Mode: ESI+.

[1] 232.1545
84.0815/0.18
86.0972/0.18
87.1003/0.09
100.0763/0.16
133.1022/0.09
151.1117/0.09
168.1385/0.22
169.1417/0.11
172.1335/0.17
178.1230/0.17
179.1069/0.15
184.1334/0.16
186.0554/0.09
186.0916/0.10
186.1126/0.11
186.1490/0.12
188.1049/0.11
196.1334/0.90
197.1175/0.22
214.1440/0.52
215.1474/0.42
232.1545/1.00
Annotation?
Composition C11H22NO4+; not identified further. Estimated probability 0.99. Elutes at 142 s.
Peak formulas, by exact mass: 84.0815 = C5H10N+ | 86.0972 = C5H12N+ | 100.0763 = C5H10NO+ | 133.1022 = C10H13+ (CH9NO4 lost) | 151.1117 = C10H15O+ (CH7NO3 lost) | 168.1385 = C10H18NO+ (CH2O2 + H2O lost) | 172.1335 = C9H18NO2+ (C2H4O2 lost) | 178.1230 = C11H16NO+ (3 H2O lost) | 179.1069 = C11H15O2+ (2 H2O + NH3 lost) | 184.1334 = C10H18NO2+ (CH4O2 lost) | 186.1126 = C9H16NO3+ (C2H6O lost) | 186.1490 = C10H20NO2+ (CH2O2 lost) | 196.1334 = C11H18NO2+ (2 H2O lost) | 197.1175 = C11H17O3+ (H2O + NH3 lost) | 214.1440 = C11H20NO3+ (H2O lost) | 232.1545 = precursor

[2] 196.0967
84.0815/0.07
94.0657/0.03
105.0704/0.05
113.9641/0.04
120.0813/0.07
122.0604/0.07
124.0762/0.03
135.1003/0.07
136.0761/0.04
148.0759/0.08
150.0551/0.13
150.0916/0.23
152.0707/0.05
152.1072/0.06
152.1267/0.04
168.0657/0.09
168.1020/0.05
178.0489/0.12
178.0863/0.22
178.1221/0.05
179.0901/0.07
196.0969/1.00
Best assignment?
Composition C10H14NO3+; not identified further. Estimated probability 0.96. Elutes at 143 s.
Peak formulas, by exact mass: 84.0815 = C5H10N+ | 94.0657 = C6H8N+ | 105.0704 = C8H9+ (C2H5NO3 lost) | 120.0813 = C8H10N+ (C2H4O3 lost) | 122.0604 = C7H8NO+ (C3H6O2 lost) | 124.0762 = C7H10NO+ (C3H4O2 lost) | 136.0761 = C8H10NO+ (C2H4O2 lost) | 148.0759 = C9H10NO+ (CH4O2 lost) | 150.0551 = C8H8NO2+ (C2H6O lost) | 150.0916 = C9H12NO+ (CH2O2 lost) | 152.0707 = C8H10NO2+ (C2H4O lost) | 152.1072 = C9H14NO+ (CO2 lost) | 168.0657 = C8H10NO3+ (C2H4 lost) | 168.1020 = C9H14NO2+ (CO lost) | 178.0863 = C10H12NO2+ (H2O lost) | 196.0969 = precursor

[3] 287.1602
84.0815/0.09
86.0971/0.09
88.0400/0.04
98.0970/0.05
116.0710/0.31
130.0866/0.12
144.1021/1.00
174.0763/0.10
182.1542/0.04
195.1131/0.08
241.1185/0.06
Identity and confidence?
C13H23N2O5+; most likely C13H22N2O5 as [M+H]+. No structure assigned. Likely class: Carboxylic acids and derivatives. Estimated probability 0.93. Elutes at 146 s.
Peak formulas, by exact mass: 84.0815 = C5H10N+ | 86.0971 = C5H12N+ | 88.0400 = C3H6NO2+ | 98.0970 = C6H12N+ | 116.0710 = C5H10NO2+ | 130.0866 = C6H12NO2+ | 144.1021 = C7H14NO2+ | 174.0763 = C7H12NO4+ | 182.1542 = C11H20NO+ | 195.1131 = C10H15N2O2+ (C3H8O3 lost) | 241.1185 = C11H17N2O4+ (C2H6O lost)

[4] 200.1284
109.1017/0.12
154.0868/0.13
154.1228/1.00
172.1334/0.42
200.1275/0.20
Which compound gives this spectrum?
Composition C10H18NO3+; not identified further. Estimated probability 1.00. Elutes at 147 s.
Peak formulas, by exact mass: 109.1017 = C8H13+ (C2H5NO3 lost) | 154.0868 = C8H12NO2+ (C2H6O lost) | 154.1228 = C9H16NO+ (CH2O2 lost) | 172.1334 = C9H18NO2+ (CO lost) | 200.1275 = precursor

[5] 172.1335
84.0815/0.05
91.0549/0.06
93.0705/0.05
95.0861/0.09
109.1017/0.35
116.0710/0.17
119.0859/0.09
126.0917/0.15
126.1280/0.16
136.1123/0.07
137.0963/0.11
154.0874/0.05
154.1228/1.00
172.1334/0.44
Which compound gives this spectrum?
Composition C9H18NO2+; not identified further. Estimated probability 1.00. Elutes at 148 s.
Peak formulas, by exact mass: 84.0815 = C5H10N+ (C4H8O2 lost) | 91.0549 = C7H7+ (C2H11NO2 lost) | 93.0705 = C7H9+ (C2H9NO2 lost) | 95.0861 = C7H11+ (C2H7NO2 lost) | 109.1017 = C8H13+ (CH5NO2 lost) | 116.0710 = C5H10NO2+ (C4H8 lost) | 119.0859 = C9H11+ (2 H2O + NH3 lost) | 126.0917 = C7H12NO+ (C2H6O lost) | 126.1280 = C8H16N+ (CH2O2 lost) | 136.1123 = C9H14N+ (2 H2O lost) | 137.0963 = C9H13O+ (H2O + NH3 lost) | 154.1228 = C9H16NO+ (H2O lost) | 172.1334 = precursor

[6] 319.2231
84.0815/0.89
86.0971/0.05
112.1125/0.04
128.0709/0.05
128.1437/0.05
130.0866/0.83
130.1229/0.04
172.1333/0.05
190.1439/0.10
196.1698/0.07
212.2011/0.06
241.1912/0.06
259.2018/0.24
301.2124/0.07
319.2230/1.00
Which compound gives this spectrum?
C15H31N2O5+; most likely C15H30N2O5 as [M+H]+. No structure assigned. Likely class: Carboxylic acids and derivatives. Estimated probability 0.99. Elutes at 150 s.
Peak formulas, by exact mass: 84.0815 = C5H10N+ | 86.0971 = C5H12N+ | 112.1125 = C7H14N+ | 128.0709 = C6H10NO2+ | 128.1437 = C8H18N+ | 130.0866 = C6H12NO2+ | 130.1229 = C7H16NO+ | 172.1333 = C9H18NO2+ | 190.1439 = C9H20NO3+ | 196.1698 = C12H22NO+ | 212.2011 = C13H26NO+ | 241.1912 = C13H25N2O2+ (C2H6O3 lost) | 259.2018 = C13H27N2O3+ (C2H4O2 lost) | 301.2124 = C15H29N2O4+ (H2O lost) | 319.2230 = precursor

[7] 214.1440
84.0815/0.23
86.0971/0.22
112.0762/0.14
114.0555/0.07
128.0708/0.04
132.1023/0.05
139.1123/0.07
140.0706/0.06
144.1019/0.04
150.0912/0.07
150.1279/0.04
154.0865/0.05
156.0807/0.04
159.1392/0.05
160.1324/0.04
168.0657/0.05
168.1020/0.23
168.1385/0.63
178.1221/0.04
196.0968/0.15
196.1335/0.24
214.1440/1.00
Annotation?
Composition C11H20NO3+; not identified further. Estimated probability 1.00. Elutes at 155 s.
Peak formulas, by exact mass: 84.0815 = C5H10N+ | 86.0971 = C5H12N+ | 112.0762 = C6H10NO+ | 114.0555 = C5H8NO2+ | 128.0708 = C6H10NO2+ (C5H10O lost) | 132.1023 = C6H14NO2+ (C5H6O lost) | 139.1123 = C9H15O+ (C2H5NO2 lost) | 140.0706 = C7H10NO2+ (C4H10O lost) | 144.1019 = C7H14NO2+ (C4H6O lost) | 150.0912 = C9H12NO+ (C2H8O2 lost) | 150.1279 = C10H16N+ (CH2O2 + H2O lost) | 154.0865 = C8H12NO2+ (C3H8O lost) | 159.1392 = C9H19O2+ (C2HNO lost) | 168.1020 = C9H14NO2+ (C2H6O lost) | 168.1385 = C10H18NO+ (CH2O2 lost) | 178.1221 = C11H16NO+ (2 H2O lost) | 196.1335 = C11H18NO2+ (H2O lost) | 214.1440 = precursor

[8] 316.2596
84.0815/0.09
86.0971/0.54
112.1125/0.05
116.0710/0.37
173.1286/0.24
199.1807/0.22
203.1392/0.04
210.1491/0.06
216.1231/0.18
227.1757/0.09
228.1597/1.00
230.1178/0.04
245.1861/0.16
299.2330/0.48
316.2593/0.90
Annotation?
C16H34N3O3+; most likely C16H33N3O3 as [M+H]+. No structure assigned. Estimated probability 0.94. Elutes at 156 s.
Peak formulas, by exact mass: 84.0815 = C5H10N+ | 86.0971 = C5H12N+ | 112.1125 = C7H14N+ | 116.0710 = C5H10NO2+ | 173.1286 = C8H17N2O2+ | 199.1807 = C11H23N2O+ | 203.1392 = C9H19N2O3+ | 227.1757 = C12H23N2O2+ (C4H11NO lost) | 228.1597 = C12H22NO3+ (C4H12N2 lost) | 245.1861 = C12H25N2O3+ (C4H9N lost) | 299.2330 = C16H31N2O3+ (NH3 lost) | 316.2593 = precursor
Chance of each structure for C16H33N3O3 [M+H]+: NCCCCNCCCNC(=O)CCCCCCCC(=O)O (in silico) (0.09) | NCCCNCCCCNC(=O)CCCCCCCC(=O)O (in silico) (0.07) | not listed (0.84)

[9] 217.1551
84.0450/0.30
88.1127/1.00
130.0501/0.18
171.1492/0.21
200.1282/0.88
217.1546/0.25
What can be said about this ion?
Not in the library, but it fragments like Theanine (CCNC(=O)CCC(N)C(=O)O) offset by +42.0470 = +C3H6. Ion C10H21N2O3+, neutral C10H20N2O3. The formula is firmer than the structure. Elutes at 156 s.
Peak formulas, by exact mass: 84.0450 = C4H6NO+ | 88.1127 = C5H14N+ | 130.0501 = C5H8NO3+ (C5H13N lost) | 171.1492 = C9H19N2O+ (CH2O2 lost) | 200.1282 = C10H18NO3+ (NH3 lost) | 217.1546 = precursor

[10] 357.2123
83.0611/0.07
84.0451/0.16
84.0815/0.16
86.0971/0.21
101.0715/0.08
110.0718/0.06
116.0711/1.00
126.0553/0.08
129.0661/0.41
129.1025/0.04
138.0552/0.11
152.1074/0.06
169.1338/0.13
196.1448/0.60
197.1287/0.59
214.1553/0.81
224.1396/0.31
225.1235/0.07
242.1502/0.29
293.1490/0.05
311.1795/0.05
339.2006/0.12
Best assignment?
C16H29N4O5+; most likely C16H28N4O5 as [M+H]+. No structure assigned. Likely class: Carboxylic acids and derivatives. Estimated probability 0.99. Elutes at 157 s.
Peak formulas, by exact mass: 83.0611 = C4H7N2+ | 84.0451 = C4H6NO+ | 84.0815 = C5H10N+ | 86.0971 = C5H12N+ | 101.0715 = C4H9N2O+ | 110.0718 = C5H8N3+ | 116.0711 = C5H10NO2+ | 126.0553 = C6H8NO2+ | 129.0661 = C5H9N2O2+ | 129.1025 = C6H13N2O+ | 138.0552 = C7H8NO2+ | 152.1074 = C9H14NO+ | 169.1338 = C9H17N2O+ | 196.1448 = C10H18N3O+ | 197.1287 = C10H17N2O2+ | 214.1553 = C10H20N3O2+ | 224.1396 = C11H18N3O2+ | 225.1235 = C11H17N2O3+ | 242.1502 = C11H20N3O3+ | 293.1490 = C15H21N2O4+ (CH8N2O lost)
Chance of each structure for C16H28N4O5 [M+H]+: Gln-Leu-Pro, CC(C)CC(NC(=O)C(N)CCC(N)=O)C(=O)N1CCCC1C(=O)O (0.46) | Gln-Ile-Pro, CCC(C)C(NC(=O)C(N)CCC(N)=O)C(=O)N1CCCC1C(=O)O (0.12) | not listed (0.42)

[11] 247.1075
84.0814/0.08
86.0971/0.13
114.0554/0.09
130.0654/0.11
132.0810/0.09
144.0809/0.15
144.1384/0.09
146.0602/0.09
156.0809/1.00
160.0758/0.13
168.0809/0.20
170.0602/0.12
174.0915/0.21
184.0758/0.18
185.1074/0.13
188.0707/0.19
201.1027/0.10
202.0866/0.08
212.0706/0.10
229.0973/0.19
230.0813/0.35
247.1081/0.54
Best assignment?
C13H15N2O3+; most likely C13H14N2O3 as [M+H]+. No structure assigned. Estimated probability 0.92. Elutes at 157 s.
Peak formulas, by exact mass: 84.0814 = C5H10N+ | 114.0554 = C5H8NO2+ | 130.0654 = C9H8N+ | 132.0810 = C9H10N+ | 144.0809 = C10H10N+ | 146.0602 = C9H8NO+ | 156.0809 = C11H10N+ (C2H5NO3 lost) | 160.0758 = C10H10NO+ (C3H5NO2 lost) | 168.0809 = C12H10N+ (CH5NO3 lost) | 170.0602 = C11H8NO+ (C2H7NO2 lost) | 174.0915 = C11H12NO+ (C2H3NO2 lost) | 184.0758 = C12H10NO+ (CH5NO2 lost) | 185.1074 = C12H13N2+ (CH2O3 lost) | 188.0707 = C11H10NO2+ (C2H5NO lost) | 201.1027 = C12H13N2O+ (CH2O2 lost) | 202.0866 = C12H12NO2+ (CH3NO lost) | 212.0706 = C13H10NO2+ (H2O + NH3 lost) | 229.0973 = C13H13N2O2+ (H2O lost) | 230.0813 = C13H12NO3+ (NH3 lost) | 247.1081 = precursor
Chance of each structure for C13H14N2O3 [M+H]+: O=C(O)C1Cc2c([nH]c3ccccc23)C(CO)N1 (0.43) | 2-amino-5-(1H-indol-3-yl)-4-oxopentanoic acid, NC(CC(=O)Cc1c[nH]c2ccccc12)C(=O)O (0.04) | not listed (0.53)

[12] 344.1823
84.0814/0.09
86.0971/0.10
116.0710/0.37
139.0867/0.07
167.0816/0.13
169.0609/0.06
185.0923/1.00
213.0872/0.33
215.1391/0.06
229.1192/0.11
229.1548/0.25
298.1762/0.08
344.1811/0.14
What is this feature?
C15H26N3O6+; most likely C15H25N3O6 as [M+H]+. No structure assigned. Estimated probability 0.91. Elutes at 157 s.
Peak formulas, by exact mass: 84.0814 = C5H10N+ | 86.0971 = C5H12N+ | 116.0710 = C5H10NO2+ | 139.0867 = C7H11N2O+ | 167.0816 = C8H11N2O2+ | 169.0609 = C7H9N2O3+ | 185.0923 = C8H13N2O3+ | 213.0872 = C9H13N2O4+ | 215.1391 = C10H19N2O3+ | 229.1192 = C10H17N2O4+ | 229.1548 = C11H21N2O3+ | 298.1762 = C14H24N3O4+ (CH2O2 lost) | 344.1811 = precursor

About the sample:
Species: Mus musculus
Instrument: Q Exactive
Preparation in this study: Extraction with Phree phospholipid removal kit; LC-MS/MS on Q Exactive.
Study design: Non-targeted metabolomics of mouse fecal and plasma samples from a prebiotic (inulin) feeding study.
Extract: Phree phospholipid removal kit
Treatment: inulin prebiotic
Material: feces
Title: Plasma and Fecal Samples
